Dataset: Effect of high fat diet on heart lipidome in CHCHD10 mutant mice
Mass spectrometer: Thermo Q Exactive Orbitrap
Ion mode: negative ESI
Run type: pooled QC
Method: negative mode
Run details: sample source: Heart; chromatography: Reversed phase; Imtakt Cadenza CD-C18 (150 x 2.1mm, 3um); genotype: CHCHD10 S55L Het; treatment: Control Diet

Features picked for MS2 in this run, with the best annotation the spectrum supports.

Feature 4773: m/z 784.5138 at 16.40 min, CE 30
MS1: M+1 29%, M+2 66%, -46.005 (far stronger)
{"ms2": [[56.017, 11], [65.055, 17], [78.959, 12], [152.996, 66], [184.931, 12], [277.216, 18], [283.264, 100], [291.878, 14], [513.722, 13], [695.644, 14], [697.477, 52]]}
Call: phosphatidylserine; PS 18:0_18:3; C42H76NO10P; [M-H]-.
Peaks: 283.264 C18H35O2-; 277.216 C18H29O2-; 152.996 C3H6O5P-; 78.959 O3P-

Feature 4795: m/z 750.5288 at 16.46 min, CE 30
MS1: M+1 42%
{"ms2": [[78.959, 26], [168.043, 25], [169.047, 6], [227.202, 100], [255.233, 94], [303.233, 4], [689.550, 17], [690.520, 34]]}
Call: C39H77NO10P-; most likely C38H76NO8P as [M+HCOO]-. No structure assigned. Likely class: Glycerophospholipids.
Peaks: 303.233 C20H31O2-; 255.233 C16H31O2-; 227.202 C14H27O2-; 168.043 C4H11NO4P-; 78.959 O3P-

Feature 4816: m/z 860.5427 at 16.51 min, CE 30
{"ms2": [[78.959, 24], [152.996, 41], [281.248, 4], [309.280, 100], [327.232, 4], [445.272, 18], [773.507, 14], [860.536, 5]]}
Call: PS 20:1_22:6, C48H80NO10P, [M-H]-; phosphatidylserine by its class-specific fragments.
Peaks: 860.536 precursor; 445.272 C23H42O6P-; 327.232 C22H31O2-; 309.280 C20H37O2-; 281.248 C18H33O2-; 152.996 C3H6O5P-; 78.959 O3P-

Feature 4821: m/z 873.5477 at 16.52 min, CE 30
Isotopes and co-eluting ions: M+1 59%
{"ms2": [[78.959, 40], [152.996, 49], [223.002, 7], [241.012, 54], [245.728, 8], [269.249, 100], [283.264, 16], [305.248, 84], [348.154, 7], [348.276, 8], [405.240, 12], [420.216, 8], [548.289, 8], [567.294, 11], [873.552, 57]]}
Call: Level 3: PI 17:0_20:3 | C46H83O13P | [M-H]-.
Peaks: 873.552 precursor; 567.294 C26H48O11P-; 405.240 C20H38O6P-; 305.248 C20H33O2-; 283.264 C18H35O2-; 269.249 C17H33O2-; 241.012 C6H10O8P-; 223.002 C6H8O7P-; 152.996 C3H6O5P-; 78.959 O3P-

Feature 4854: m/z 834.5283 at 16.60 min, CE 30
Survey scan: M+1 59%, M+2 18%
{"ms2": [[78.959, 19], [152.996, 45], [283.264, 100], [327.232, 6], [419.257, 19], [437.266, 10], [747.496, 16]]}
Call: Lipid: PS 18:0_22:6 (C46H78NO10P, [M-H]-). Double-bond positions are not determined.
Peaks: 747.496 C43H72O8P- (C3H5NO2 lost); 437.266 C21H42O7P-; 419.257 C21H40O6P-; 327.232 C22H31O2-; 283.264 C18H35O2-; 152.996 C3H6O5P-; 78.959 O3P-

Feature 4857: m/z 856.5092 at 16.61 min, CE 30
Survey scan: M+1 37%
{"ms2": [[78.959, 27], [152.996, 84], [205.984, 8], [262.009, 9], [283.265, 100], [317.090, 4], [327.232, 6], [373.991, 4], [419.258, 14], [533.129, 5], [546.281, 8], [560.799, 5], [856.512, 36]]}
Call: Lipid PS 40:6 (C46H78NO10P, [M+Na-2H]-); chains and positions are not fixed. Another ion of the same compound would help confirm this.
Peaks: 856.512 precursor; 546.281 C24H46NNaO9P-; 419.258 C28H35O3-; 327.232 C22H31O2-; 283.265 C18H35O2-; 262.009 C6H10NNaO7P-; 205.984 C3H6NNaO6P-; 78.959 O3P-

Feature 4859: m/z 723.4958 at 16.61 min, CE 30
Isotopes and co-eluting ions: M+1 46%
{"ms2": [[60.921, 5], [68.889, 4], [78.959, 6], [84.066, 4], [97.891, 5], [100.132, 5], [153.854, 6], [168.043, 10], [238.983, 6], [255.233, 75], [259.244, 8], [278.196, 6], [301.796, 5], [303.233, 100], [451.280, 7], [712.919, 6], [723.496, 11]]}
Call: C41H72O8P-; most likely C41H73O8P as [M-H]-. No structure assigned. Likely class: Glycerophospholipids.
Peaks: 723.496 precursor; 303.233 C20H31O2-; 255.233 C16H31O2-; 78.959 O3P-
Ranked candidates for C41H73O8P [M-H]-: CCCCCC=CCC=CCC=CCC=CCCCC(=O)OC(COC(=O)CCCCCCCCCCCCCCC)COP(=O)(O)OCC: 0.45; CCC=CCC=CCC=CCCCCCCCC(=O)OC(COC(=O)CCCCCCCC=CCCCCCCCC)COP(=O)(O)OCC: 0.12; none of these: 0.43

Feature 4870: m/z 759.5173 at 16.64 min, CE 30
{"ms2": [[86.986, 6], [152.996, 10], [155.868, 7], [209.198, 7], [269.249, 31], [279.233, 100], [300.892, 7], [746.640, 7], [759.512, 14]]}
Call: [M-H]- of PG 17:0_18:2, C41H77O10P (rule-based lipid annotation).
Peaks: 759.512 precursor; 279.233 C18H31O2-; 269.249 C17H33O2-; 152.996 C3H6O5P-

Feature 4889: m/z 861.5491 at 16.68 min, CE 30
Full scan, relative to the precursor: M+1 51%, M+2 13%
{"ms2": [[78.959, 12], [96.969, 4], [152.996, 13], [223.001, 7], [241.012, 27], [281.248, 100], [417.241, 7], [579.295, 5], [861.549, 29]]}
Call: phosphatidylinositol; PI 18:1_18:1; C45H83O13P; [M-H]-.
Peaks: 861.549 precursor; 579.295 C27H48O11P-; 417.241 C21H38O6P-; 281.248 C18H33O2-; 241.012 C6H10O8P-; 223.001 C6H8O7P-; 152.996 C3H6O5P-; 96.969 H2O4P-; 78.959 O3P-

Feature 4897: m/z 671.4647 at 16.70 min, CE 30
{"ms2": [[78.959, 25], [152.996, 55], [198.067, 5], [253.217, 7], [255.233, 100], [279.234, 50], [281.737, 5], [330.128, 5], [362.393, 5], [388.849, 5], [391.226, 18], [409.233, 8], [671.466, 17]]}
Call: Lipid: PA 16:0_18:2 (C37H69O8P, [M-H]-).
Peaks: 671.466 precursor; 391.226 C19H36O6P-; 279.234 C18H31O2-; 255.233 C16H31O2-; 253.217 C16H29O2-; 152.996 C3H6O5P-; 78.959 O3P-

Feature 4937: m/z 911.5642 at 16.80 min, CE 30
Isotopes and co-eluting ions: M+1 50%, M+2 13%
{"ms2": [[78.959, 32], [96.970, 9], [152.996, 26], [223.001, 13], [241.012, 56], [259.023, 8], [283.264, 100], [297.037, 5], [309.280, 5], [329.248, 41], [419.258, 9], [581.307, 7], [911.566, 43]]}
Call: Head-group and chain ions give phosphatidylinositol: PI 18:0_22:5, C49H85O13P, [M-H]-.
Peaks: 911.566 precursor; 581.307 C27H50O11P-; 329.248 C22H33O2-; 309.280 C20H37O2-; 297.037 C9H14O9P-; 283.264 C18H35O2-; 259.023 C6H12O9P-; 241.012 C6H10O8P-; 223.001 C6H8O7P-; 152.996 C3H6O5P-; 96.970 H2O4P-; 78.959 O3P-

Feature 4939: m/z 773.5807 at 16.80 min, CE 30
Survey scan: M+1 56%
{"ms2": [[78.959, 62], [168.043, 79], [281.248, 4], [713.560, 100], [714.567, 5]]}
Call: SM 36:2;O2, C41H81N2O6P, [M+HCOO]-; sphingomyelin by its class-specific fragments.
Peaks: 713.560 C40H78N2O6P- (C2H4O2 lost); 281.248 C18H33O2-; 168.043 C4H11NO4P-; 78.959 O3P-

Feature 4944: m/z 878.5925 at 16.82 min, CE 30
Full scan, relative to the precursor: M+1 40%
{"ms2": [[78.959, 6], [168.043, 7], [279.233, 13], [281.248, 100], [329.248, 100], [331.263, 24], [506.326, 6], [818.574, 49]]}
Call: [M+HCOO]- of PC 18:1_22:5, C48H84NO8P (rule-based lipid annotation).
Peaks: 506.326 C25H49NO7P-; 329.248 C22H33O2-; 281.248 C18H33O2-; 279.233 C18H31O2-; 168.043 C4H11NO4P-; 78.959 O3P-

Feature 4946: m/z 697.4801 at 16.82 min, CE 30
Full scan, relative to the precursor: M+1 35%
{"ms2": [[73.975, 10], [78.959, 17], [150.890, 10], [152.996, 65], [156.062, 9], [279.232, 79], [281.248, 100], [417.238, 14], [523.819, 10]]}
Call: PA 18:1_18:2, C39H71O8P, [M-H]-; phosphatidic acid by its class-specific fragments. Double-bond positions are not determined.
Peaks: 281.248 C18H33O2-; 279.232 C18H31O2-; 152.996 C3H6O5P-; 78.959 O3P-

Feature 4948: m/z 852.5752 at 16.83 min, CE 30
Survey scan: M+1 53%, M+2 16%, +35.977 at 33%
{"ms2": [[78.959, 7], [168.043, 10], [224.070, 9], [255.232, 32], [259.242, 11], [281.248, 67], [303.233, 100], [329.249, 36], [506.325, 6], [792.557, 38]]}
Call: Level 3: PC 38:5 | C46H82NO8P | [M+HCOO]-.
Peaks: 792.557 C45H79NO8P- (C2H4O2 lost); 506.325 C25H49NO7P-; 329.249 C22H33O2-; 303.233 C20H31O2-; 281.248 C18H33O2-; 255.232 C16H31O2-; 168.043 C4H11NO4P-; 78.959 O3P-

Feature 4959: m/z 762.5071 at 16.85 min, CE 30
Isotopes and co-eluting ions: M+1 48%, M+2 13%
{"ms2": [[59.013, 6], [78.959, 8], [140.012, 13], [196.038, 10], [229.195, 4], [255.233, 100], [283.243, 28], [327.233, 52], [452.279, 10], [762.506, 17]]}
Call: [M-H]- of PE 16:0_22:6, C43H74NO8P (rule-based lipid annotation).
Peaks: 762.506 precursor; 452.279 C21H43NO7P-; 327.233 C22H31O2-; 283.243 C21H31-; 255.233 C16H31O2-; 229.195 C17H25-; 196.038 C5H11NO5P-; 140.012 C2H7NO4P-; 78.959 O3P-; 59.013 C2H3O2-

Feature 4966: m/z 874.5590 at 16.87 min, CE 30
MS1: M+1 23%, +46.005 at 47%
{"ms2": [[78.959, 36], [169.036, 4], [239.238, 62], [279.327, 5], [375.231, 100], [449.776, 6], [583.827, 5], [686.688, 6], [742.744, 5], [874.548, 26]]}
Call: Ion formula C47H82NNaO10P-; adduct and structure open. Another ion of the same compound would help confirm this.
Peaks: 874.548 precursor; 239.238 C16H31O-; 169.036 C4H9O7-; 78.959 O3P-

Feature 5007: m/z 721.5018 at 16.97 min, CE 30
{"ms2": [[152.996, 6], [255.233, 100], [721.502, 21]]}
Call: Level 3: PG 16:0_16:0 | C38H75O10P | [M-H]-.
Peaks: 721.502 precursor; 255.233 C16H31O2-; 152.996 C3H6O5P-

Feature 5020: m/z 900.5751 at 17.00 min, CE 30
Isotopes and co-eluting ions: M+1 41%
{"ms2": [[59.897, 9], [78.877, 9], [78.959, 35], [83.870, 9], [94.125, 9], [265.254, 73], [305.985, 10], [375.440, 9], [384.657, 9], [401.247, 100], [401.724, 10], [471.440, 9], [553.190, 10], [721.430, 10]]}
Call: Ion formula C49H84NNaO10P-; adduct and structure open. Another ion of the same compound would help confirm this.
Peaks: 265.254 C18H33O-; 78.959 O3P-

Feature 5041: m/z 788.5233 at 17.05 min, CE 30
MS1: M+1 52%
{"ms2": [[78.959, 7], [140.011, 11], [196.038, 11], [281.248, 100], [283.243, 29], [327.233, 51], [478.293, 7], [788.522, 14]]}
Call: phosphatidylethanolamine; PE 18:1_22:6; C45H76NO8P; [M-H]-. Double-bond positions are not determined.
Peaks: 788.522 precursor; 478.293 C23H45NO7P-; 327.233 C22H31O2-; 283.243 C21H31-; 281.248 C18H33O2-; 196.038 C5H11NO5P-; 140.011 C2H7NO4P-; 78.959 O3P-
